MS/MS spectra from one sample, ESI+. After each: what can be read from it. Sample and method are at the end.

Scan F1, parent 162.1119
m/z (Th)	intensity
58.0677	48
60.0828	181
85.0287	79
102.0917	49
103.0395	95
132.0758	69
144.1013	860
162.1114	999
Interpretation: The ion is C7H16NO3+. Confidence 1.00. Eluted at 22 s.
Assigned peaks: 85.0287 C4H5O2+ (loss of C3H11NO); 102.0917 C5H12NO+ (loss of C2H4O2); 103.0395 C4H7O3+ (loss of C3H9N); 144.1013 C7H14NO2+ (loss of H2O); 162.1114 C7H16NO3+ precursor

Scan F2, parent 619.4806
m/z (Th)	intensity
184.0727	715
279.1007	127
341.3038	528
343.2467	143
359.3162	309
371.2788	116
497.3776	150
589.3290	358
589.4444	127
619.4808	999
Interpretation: [M+H]+ of SM 28:1;O2, C33H67N2O6P (rule-based lipid annotation). Sum composition; the individual chains are not resolved. Eluted at 217 s.
Assigned peaks: 184.0727 C5H15NO4P+; 341.3038 C21H41O3+; 619.4808 C33H68N2O6P+ precursor

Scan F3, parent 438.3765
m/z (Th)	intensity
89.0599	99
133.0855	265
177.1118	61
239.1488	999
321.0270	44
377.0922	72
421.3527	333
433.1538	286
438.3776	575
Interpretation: Ion C23H52NO6+, likely [M+NH4]+ of C23H48O6; structure open. Class: Organooxygen compounds. Confidence 0.98. Eluted at 124 s.
Assigned peaks: 239.1488 C10H23O6+ (loss of C13H29N); 421.3527 C23H49O6+ (loss of NH3); 438.3776 C23H52NO6+ precursor
Ranked candidates for C23H48O6 [M+NH4]+: 2-[2-[2-[2-(2-tridecoxyethoxy)ethoxy]ethoxy]ethoxy]ethanol, CCCCCCCCCCCCCOCCOCCOCCOCCOCCO, p=0.16; CCCCCCCCCCCC(C)OCCOCCOCCOCCOCCO (in silico), p=0.06; not listed, p=0.78

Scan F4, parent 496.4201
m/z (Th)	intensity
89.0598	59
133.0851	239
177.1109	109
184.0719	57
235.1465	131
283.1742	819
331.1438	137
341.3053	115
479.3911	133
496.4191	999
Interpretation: Ion C26H58NO7+, likely [M+NH4]+ of C26H54O7; structure open. Class: Organooxygen compounds. Confidence 0.94. Eluted at 145 s.
Assigned peaks: 283.1742 C12H27O7+; 479.3911 C26H55O7+ (loss of NH3); 496.4191 C26H58NO7+ precursor
Ranked candidates for C26H54O7 [M+NH4]+: 3,6,9,12,15,18-Hexaoxadotriacontan-1-ol, CCCCCCCCCCCCCCOCCOCCOCCOCCOCCOCCO, p=0.30; CCCCCCCCCCCCC(C)OCCOCCOCCOCCOCCOCCO (in silico), p=0.07; not listed, p=0.63

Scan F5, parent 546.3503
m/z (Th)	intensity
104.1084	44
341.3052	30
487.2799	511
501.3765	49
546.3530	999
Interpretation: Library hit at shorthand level: LPC 18:0 | C26H54NO7P | [M+Na]+. Branching and the place of the chain on the backbone are not determined. Belongs to lysophosphatidylcholine. Eluted at 148 s.
Assigned peaks: 341.3052 C21H41O3+; 487.2799 C23H45NaO7P+ (loss of C3H9N); 546.3530 C26H54NNaO7P+ precursor

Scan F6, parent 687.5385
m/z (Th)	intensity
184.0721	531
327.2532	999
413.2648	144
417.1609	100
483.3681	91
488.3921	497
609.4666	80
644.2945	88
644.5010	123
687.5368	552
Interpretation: Lipid: SM 33:2;O2 (C38H75N2O6P, [M+H]+). Only the total of carbons and double bonds is known. Eluted at 312 s.
Assigned peaks: 184.0721 C5H15NO4P+; 609.4666 C36H66O5P+ (loss of C2H10N2O); 644.5010 C36H71NO6P+ (loss of C2H5N)

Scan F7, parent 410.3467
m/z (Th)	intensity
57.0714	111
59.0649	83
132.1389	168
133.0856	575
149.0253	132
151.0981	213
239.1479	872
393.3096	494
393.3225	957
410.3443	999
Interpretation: The ion is C21H48NO6+. Class: Organooxygen compounds. Confidence 0.99. Eluted at 91 s.
Assigned peaks: 151.0981 C9H13NO+•; 239.1479 C10H23O6+ (loss of C11H25N); 393.3225 C21H45O6+ (loss of NH3); 410.3443 C21H48NO6+ precursor

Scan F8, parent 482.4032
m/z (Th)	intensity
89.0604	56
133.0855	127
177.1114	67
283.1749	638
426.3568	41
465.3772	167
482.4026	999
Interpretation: Ion C25H56NO7+, likely [M+NH4]+ of C25H52O7; structure open. Confidence 0.94. Eluted at 121 s.
Assigned peaks: 283.1749 C12H27O7+ (loss of C13H29N); 465.3772 C25H53O7+ (loss of NH3); 482.4026 C25H56NO7+ precursor
Ranked candidates for C25H52O7 [M+NH4]+: CCCCCCCCCCCCCOCCOCCOCCOCCOCCOCCO, p=0.22; CCCCCCCCCCCC(C)OCCOCCOCCOCCOCCOCCO (in silico), p=0.10; not listed, p=0.68

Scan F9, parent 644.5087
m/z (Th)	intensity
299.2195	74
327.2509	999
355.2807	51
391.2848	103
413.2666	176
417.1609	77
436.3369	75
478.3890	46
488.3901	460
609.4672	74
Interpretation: The ion is C36H70NO8+. Confidence 0.92. Eluted at 312 s.
Assigned peaks: 299.2195 C17H31O4+; 327.2509 C19H35O4+; 488.3901 C27H54NO6+ (loss of C9H16O2); 609.4672 C36H65O7+ (loss of H2O + NH3)

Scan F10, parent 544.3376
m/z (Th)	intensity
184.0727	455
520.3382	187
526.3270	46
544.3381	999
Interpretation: Level 3: LPC 20:4 | C28H50NO7P | [M+H]+. Eluted at 74 s.
Assigned peaks: 184.0727 C5H15NO4P+; 526.3270 C28H49NO6P+ (loss of H2O); 544.3381 C28H51NO7P+ precursor

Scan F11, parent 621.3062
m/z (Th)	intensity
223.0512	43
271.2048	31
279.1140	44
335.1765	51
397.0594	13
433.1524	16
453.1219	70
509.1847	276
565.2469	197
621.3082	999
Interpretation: Ion C33H51O7P2+, likely [M+H]+ of C33H50O7P2; structure open. Class: Benzene and substituted derivatives. Confidence 0.93. Eluted at 295 s.
Assigned peaks: 223.0512 C11H12O3P+; 271.2048 C19H27O+; 279.1140 C15H20O3P+; 397.0594 C17H19O7P2+; 433.1524 C19H31O7P2+ (loss of C14H20); 453.1219 C21H27O7P2+ (loss of C12H24); 509.1847 C25H35O7P2+ (loss of C8H16); 565.2469 C29H43O7P2+ (loss of C4H8); 621.3082 C33H51O7P2+ precursor
Ranked candidates for C33H50O7P2 [M+H]+: CC(C)(C)c1ccc(OP2OCC3(CO2)COP(=O)(Oc2ccc(C(C)(C)C)cc2C(C)(C)C)OC3)c(C(C)(C)C)c1, p=0.30; CC(C)(C)c1ccc(OP2(=O)OCC3(CO2)COP(=O)(c2ccc(C(C)(C)C)cc2C(C)(C)C)OC3)c(C(C)(C)C)c1 (in silico), p=0.04; not listed, p=0.66

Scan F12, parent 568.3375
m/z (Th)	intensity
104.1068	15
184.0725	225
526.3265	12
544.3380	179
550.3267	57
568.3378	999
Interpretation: Level 3: LPC 22:6 | C30H50NO7P | [M+H]+. Eluted at 75 s.
Assigned peaks: 104.1068 C5H14NO+; 184.0725 C5H15NO4P+; 526.3265 C28H49NO6P+ (loss of C2H2O); 550.3267 C30H49NO6P+ (loss of H2O); 568.3378 C30H51NO7P+ precursor

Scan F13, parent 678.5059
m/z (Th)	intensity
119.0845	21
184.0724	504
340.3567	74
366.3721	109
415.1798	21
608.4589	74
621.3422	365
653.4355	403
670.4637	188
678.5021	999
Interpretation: Level 3: PC 28:0 | C36H72NO8P | [M+H]+. Sum composition; the individual chains are not resolved. Eluted at 327 s.
Assigned peaks: 119.0845 C9H11+; 184.0724 C5H15NO4P+; 340.3567 C22H46NO+; 366.3721 C24H48NO+; 678.5021 C36H73NO8P+ precursor

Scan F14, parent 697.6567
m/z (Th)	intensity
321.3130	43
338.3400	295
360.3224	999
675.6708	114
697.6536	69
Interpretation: The ion is C44H86N2NaO2+. Confidence 0.94. Eluted at 271 s.
Assigned peaks: 338.3400 C22H44NO+; 360.3224 C22H43NNaO+; 697.6536 C44H86N2NaO2+ precursor

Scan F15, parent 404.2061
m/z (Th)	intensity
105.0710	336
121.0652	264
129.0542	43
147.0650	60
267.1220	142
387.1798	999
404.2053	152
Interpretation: Ion C22H30NO6+, likely [M+NH4]+ of C22H26O6; structure open. Confidence 0.99. Eluted at 30 s.
Assigned peaks: 121.0652 C8H9O+; 129.0542 C6H9O3+; 147.0650 C6H11O4+; 267.1220 C14H19O5+ (loss of C8H11NO); 387.1798 C22H27O6+ (loss of NH3); 404.2053 C22H30NO6+ precursor
Ranked candidates for C22H26O6 [M+NH4]+: Cc1ccc(C2OC3COC(c4ccc(C)cc4)OC3C(C(O)CO)O2)cc1, p=0.47; Cc1cccc(C2OC3COC(c4cccc(C)c4)OC3C(C(O)CO)O2)c1, p=0.06; Cc1ccccc1C1OC2COC(c3ccccc3C)OC2C(C(O)CO)O1, p=0.05; Cc1ccc(C2OCC(C3OC(c4ccc(C)cc4)OC3C(O)CO)O2)cc1, p=0.04; not listed, p=0.38

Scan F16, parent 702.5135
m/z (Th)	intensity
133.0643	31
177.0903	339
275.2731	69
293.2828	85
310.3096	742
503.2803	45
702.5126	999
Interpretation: Soblidotin, CCC(C)C(C(CC(=O)N1CCCC1C(OC)C(C)C(=O)NCCc1ccccc1)OC)N(C)C(=O)C(NC(=O)C(C(C)C)N(C)C)C(C)C or a close isomer (C39H67N5O6, [M+H]+). Confidence 0.99. Eluted at 220 s.
Assigned peaks: 133.0643 C9H9O+; 177.0903 C11H13O2+; 275.2731 C20H35+; 293.2828 C20H37O+; 310.3096 C20H40NO+; 702.5126 C39H68N5O6+ precursor
Ranked candidates for C39H67N5O6 [M+H]+: Soblidotin, CCC(C)C(C(CC(=O)N1CCCC1C(OC)C(C)C(=O)NCCc1ccccc1)OC)N(C)C(=O)C(NC(=O)C(C(C)C)N(C)C)C(C)C, p=0.23; not listed, p=0.77

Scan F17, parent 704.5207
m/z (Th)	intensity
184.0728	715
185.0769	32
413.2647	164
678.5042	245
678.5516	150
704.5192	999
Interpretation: phosphatidylcholine; PC 30:1; C38H74NO8P; [M+H]+. Sum composition; the individual chains are not resolved. Eluted at 337 s.
Assigned peaks: 184.0728 C5H15NO4P+; 413.2647 C19H42O7P+; 678.5042 C36H73NO8P+ (loss of C2H2); 704.5192 C38H75NO8P+ precursor

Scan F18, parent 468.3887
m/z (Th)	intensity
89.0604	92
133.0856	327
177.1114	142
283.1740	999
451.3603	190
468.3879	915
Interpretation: Ion C24H54NO7+, likely [M+NH4]+ of C24H50O7; structure open. Class: Organooxygen compounds. Confidence 0.98. Eluted at 98 s.
Assigned peaks: 283.1740 C12H27O7+ (loss of C12H27N); 451.3603 C24H51O7+ (loss of NH3); 468.3879 C24H54NO7+ precursor
Ranked candidates for C24H50O7 [M+NH4]+: Hexaethylene glycol monododecyl ether, CCCCCCCCCCCCOCCOCCOCCOCCOCCOCCO, p=0.45; CCCCCCCCCCC(C)OCCOCCOCCOCCOCCOCCO (in silico), p=0.04; CCCCCCCC(CCCC)OCCOCCOCCOCCOCCOCCO, p=0.03; not listed, p=0.48

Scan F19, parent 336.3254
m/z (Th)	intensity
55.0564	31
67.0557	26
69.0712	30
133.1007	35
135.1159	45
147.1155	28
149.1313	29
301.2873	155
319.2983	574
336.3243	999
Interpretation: Tentative composition C22H42NO+. Confidence 0.86. Eluted at 234 s.
Assigned peaks: 133.1007 C10H13+; 135.1159 C10H15+; 147.1155 C11H15+ (loss of C11H27NO); 149.1313 C11H17+ (loss of C11H25NO); 301.2873 C22H37+ (loss of H2O + NH3); 319.2983 C22H39O+ (loss of NH3); 336.3243 C22H42NO+ precursor

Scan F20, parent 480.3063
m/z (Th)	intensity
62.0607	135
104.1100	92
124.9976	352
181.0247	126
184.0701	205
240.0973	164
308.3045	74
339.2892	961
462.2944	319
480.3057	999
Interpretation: The ion is C23H47NO7P+. Confidence 1.00. Eluted at 114 s.
Assigned peaks: 62.0607 C2H8NO+; 181.0247 C5H10O5P+; 240.0973 C8H19NO5P+; 339.2892 C21H39O3+ (loss of C2H8NO4P); 462.2944 C23H45NO6P+ (loss of H2O); 480.3057 C23H47NO7P+ precursor

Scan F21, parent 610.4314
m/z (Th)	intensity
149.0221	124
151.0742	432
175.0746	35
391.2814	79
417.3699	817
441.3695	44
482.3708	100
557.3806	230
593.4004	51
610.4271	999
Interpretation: Ion C34H60NO8+, likely [M+NH4]+ of C34H56O8; structure open. Class: Prenol lipids. Confidence 0.98. Eluted at 179 s.
Assigned peaks: 149.0221 C8H5O3+; 151.0742 C9H11O2+; 175.0746 C11H11O2+; 391.2814 C24H39O4+; 417.3699 C28H49O2+ (loss of C6H11NO6); 441.3695 C30H49O2+ (loss of C4H11NO6); 482.3708 C32H50O3+•; 557.3806 C34H53O6+ (loss of 2 H2O + NH3); 593.4004 C34H57O8+ (loss of NH3); 610.4271 C34H60NO8+ precursor
Ranked candidates for C34H56O8 [M+NH4]+: Cc1c(OC2OC(C(=O)O)C(O)C(O)C2O)cc2c(c1C)OC(C)(CCCC(C)CCCC(C)CCCC(C)C)CC2 (in silico), p=0.19; not listed, p=0.81

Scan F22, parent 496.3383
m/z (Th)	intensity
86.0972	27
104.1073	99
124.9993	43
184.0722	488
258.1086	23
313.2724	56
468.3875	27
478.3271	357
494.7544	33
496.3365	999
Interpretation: LPC 16:0, C24H50NO7P, [M+H]+; lysophosphatidylcholine by its class-specific fragments. Eluted at 98 s.
Assigned peaks: 86.0972 C5H12N+; 104.1073 C5H14NO+; 124.9993 C2H6O4P+; 184.0722 C5H15NO4P+; 258.1086 C8H21NO6P+; 313.2724 C19H37O3+ (loss of C5H14NO4P); 478.3271 C24H49NO6P+ (loss of H2O); 496.3365 C24H51NO7P+ precursor

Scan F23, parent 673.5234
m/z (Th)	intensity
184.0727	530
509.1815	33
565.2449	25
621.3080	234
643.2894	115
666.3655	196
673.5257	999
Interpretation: Level 3: SM 32:2;O2 | C37H73N2O6P | [M+H]+. Only the total of carbons and double bonds is known. Eluted at 276 s.
Assigned peaks: 184.0727 C5H15NO4P+; 673.5257 C37H74N2O6P+ precursor

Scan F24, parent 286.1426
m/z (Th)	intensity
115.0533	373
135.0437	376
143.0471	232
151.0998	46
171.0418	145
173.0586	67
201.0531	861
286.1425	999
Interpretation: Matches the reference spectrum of Piperine. Formula C17H19NO3, ion [M+H]+, structure O=C(C=CC=Cc1ccc2c(c1)OCO2)N1CCCCC1. Stereochemistry is not determined. (Alkaloids and derivatives). Eluted at 37 s.
Assigned peaks: 115.0533 C9H7+ (loss of C8H13NO3); 135.0437 C8H7O2+ (loss of C9H13NO); 173.0586 C11H9O2+ (loss of C6H11NO); 201.0531 C12H9O3+ (loss of C5H11N); 286.1425 C17H20NO3+ precursor

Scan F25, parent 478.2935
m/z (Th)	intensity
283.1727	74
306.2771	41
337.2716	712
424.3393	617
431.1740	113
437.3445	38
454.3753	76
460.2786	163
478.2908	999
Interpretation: LPE 18:2, C23H44NO7P, [M+H]+; lysophosphatidylethanolamine by its class-specific fragments. Double-bond position and branching are not determined. Eluted at 81 s.
Assigned peaks: 306.2771 C20H36NO+ (loss of C3H9O6P); 337.2716 C21H37O3+ (loss of C2H8NO4P); 460.2786 C23H43NO6P+ (loss of H2O); 478.2908 C23H45NO7P+ precursor

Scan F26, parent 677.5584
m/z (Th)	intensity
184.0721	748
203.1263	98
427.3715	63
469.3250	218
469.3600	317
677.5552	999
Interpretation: sphingomyelin; SM 32:0;O2; C37H77N2O6P; [M+H]+. Eluted at 334 s.
Assigned peaks: 184.0721 C5H15NO4P+; 677.5552 C37H78N2O6P+ precursor

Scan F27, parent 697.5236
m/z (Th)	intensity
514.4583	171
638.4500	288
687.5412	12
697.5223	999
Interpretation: [M+Na]+ of SM 32:1;O2, C37H75N2O6P. Confidence 0.95. Eluted at 313 s.
Assigned peaks: 638.4500 C34H66NNaO6P+ (loss of C3H9N); 697.5223 C37H75N2NaO6P+ precursor

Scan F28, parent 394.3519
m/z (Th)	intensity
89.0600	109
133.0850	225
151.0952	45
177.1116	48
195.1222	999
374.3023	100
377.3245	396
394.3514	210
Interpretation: Ion C21H48NO5+, likely [M+NH4]+ of C21H44O5; structure open. Class: Organooxygen compounds. Confidence 0.94. Eluted at 132 s.
Assigned peaks: 151.0952 C6H15O4+; 195.1222 C8H19O5+ (loss of C13H29N); 377.3245 C21H45O5+ (loss of NH3); 394.3514 C21H48NO5+ precursor
Ranked candidates for C21H44O5 [M+NH4]+: 2-[2-[2-(2-tridecoxyethoxy)ethoxy]ethoxy]ethanol, CCCCCCCCCCCCCOCCOCCOCCOCCO, p=0.26; 2-[2-[2-[2-(11-methyldodecoxy)ethoxy]ethoxy]ethoxy]ethanol, CC(C)CCCCCCCCCCOCCOCCOCCOCCO, p=0.03; not listed, p=0.71

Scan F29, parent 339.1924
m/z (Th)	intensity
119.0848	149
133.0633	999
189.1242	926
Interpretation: The ion is C22H27O3+. Confidence 0.99. Eluted at 95 s.
Assigned peaks: 119.0848 C9H11+; 133.0633 C9H9O+

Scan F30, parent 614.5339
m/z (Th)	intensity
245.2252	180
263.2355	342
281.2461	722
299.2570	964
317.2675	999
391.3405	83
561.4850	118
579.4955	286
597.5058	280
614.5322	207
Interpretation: The ion is C36H72NO6+. Confidence 0.95. Eluted at 173 s.
Assigned peaks: 245.2252 C18H29+; 263.2355 C18H31O+; 281.2461 C18H33O2+; 299.2570 C18H35O3+; 317.2675 C18H37O4+; 391.3405 C22H47O5+; 561.4850 C36H65O4+ (loss of 2 H2O + NH3); 579.4955 C36H67O5+ (loss of H2O + NH3); 597.5058 C36H69O6+ (loss of NH3); 614.5322 C36H72NO6+ precursor

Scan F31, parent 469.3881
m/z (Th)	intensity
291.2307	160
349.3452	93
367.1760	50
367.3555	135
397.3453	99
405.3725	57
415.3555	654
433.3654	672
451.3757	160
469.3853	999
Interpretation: Ion C28H53O5+, likely [M+H]+ of C28H52O5; structure open. Confidence 0.87. Eluted at 89 s.
Assigned peaks: 349.3452 C24H45O+ (loss of C4H8O4); 367.3555 C24H47O2+ (loss of C4H6O3); 397.3453 C28H45O+ (loss of H8O4); 405.3725 C27H49O2+ (loss of CH2O2 + H2O); 415.3555 C28H47O2+ (loss of 3 H2O); 433.3654 C28H49O3+ (loss of 2 H2O); 451.3757 C28H51O4+ (loss of H2O); 469.3853 C28H53O5+ precursor

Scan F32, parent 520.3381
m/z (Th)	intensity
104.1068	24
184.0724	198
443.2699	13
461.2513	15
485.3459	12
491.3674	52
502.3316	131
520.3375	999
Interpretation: [M+H]+ of LPC 18:2, C26H50NO7P (rule-based lipid annotation). The chain is known only by its carbons and double bonds. Eluted at 94 s.
Assigned peaks: 104.1068 C5H14NO+; 184.0724 C5H15NO4P+; 520.3375 C26H51NO7P+ precursor

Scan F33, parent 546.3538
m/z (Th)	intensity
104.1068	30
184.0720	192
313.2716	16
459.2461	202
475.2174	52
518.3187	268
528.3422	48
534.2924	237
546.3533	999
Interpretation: LPC 20:3, C28H52NO7P, [M+H]+; lysophosphatidylcholine by its class-specific fragments. Eluted at 99 s.
Assigned peaks: 104.1068 C5H14NO+; 184.0720 C5H15NO4P+; 313.2716 C19H37O3+; 459.2461 C23H40O7P+ (loss of C5H13N); 528.3422 C28H51NO6P+ (loss of H2O); 546.3533 C28H53NO7P+ precursor

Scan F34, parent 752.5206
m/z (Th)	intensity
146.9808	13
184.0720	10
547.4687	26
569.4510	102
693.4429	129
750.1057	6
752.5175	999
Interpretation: Ion C40H76NNaO8P+, likely [M+Na]+ of C40H76NO8P; structure open. Class: Glycerophospholipids. Confidence 0.98. Eluted at 351 s.
Assigned peaks: 146.9808 C2H5NaO4P+; 693.4429 C37H67NaO8P+ (loss of C3H9N); 752.5175 C40H76NNaO8P+ precursor

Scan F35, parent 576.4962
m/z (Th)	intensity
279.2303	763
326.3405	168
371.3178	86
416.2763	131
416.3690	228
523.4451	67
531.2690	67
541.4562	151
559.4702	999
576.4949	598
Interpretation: Ion C36H66NO4+, likely [M+NH4]+ of C36H62O4; structure open. Confidence 0.93. Eluted at 255 s.
Assigned peaks: 279.2303 C18H31O2+; 326.3405 C21H44NO+; 541.4562 C36H61O3+ (loss of H2O + NH3); 559.4702 C36H63O4+ (loss of NH3); 576.4949 C36H66NO4+ precursor

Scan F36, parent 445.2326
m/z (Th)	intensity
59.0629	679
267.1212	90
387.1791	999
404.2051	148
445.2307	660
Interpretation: The ion is C24H33N2O6+. Another ion of the same compound would help confirm this. Confidence 0.91. Eluted at 30 s.
Assigned peaks: 267.1212 C14H19O5+ (loss of C10H14N2O); 387.1791 C22H27O6+ (loss of C2H6N2); 404.2051 C22H30NO6+ (loss of C2H3N); 445.2307 C24H33N2O6+ precursor

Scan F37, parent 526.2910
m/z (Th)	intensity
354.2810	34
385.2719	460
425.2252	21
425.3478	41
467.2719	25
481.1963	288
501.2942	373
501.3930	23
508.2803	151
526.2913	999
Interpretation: [M+H]+ of LPE 22:6, C27H44NO7P (rule-based lipid annotation). Eluted at 77 s.
Assigned peaks: 385.2719 C25H37O3+ (loss of C2H8NO4P); 425.2252 C26H34O3P+ (loss of CH11NO4); 508.2803 C27H43NO6P+ (loss of H2O); 526.2913 C27H45NO7P+ precursor

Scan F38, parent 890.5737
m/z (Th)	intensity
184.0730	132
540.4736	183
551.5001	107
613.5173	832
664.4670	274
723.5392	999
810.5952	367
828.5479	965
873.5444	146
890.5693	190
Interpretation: The ion is C46H85NO13P+. Class: Glycerophospholipids. Confidence 0.90. Eluted at 333 s.
Assigned peaks: 184.0730 C5H15NO4P+; 551.5001 C35H67O4+; 613.5173 C40H69O4+; 664.4670 C38H67NO6P+; 723.5392 C42H75O9+ (loss of C4H10NO4P); 873.5444 C46H82O13P+ (loss of NH3); 890.5693 C46H85NO13P+ precursor

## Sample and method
Organism: Homo sapiens
Material: plasma
Data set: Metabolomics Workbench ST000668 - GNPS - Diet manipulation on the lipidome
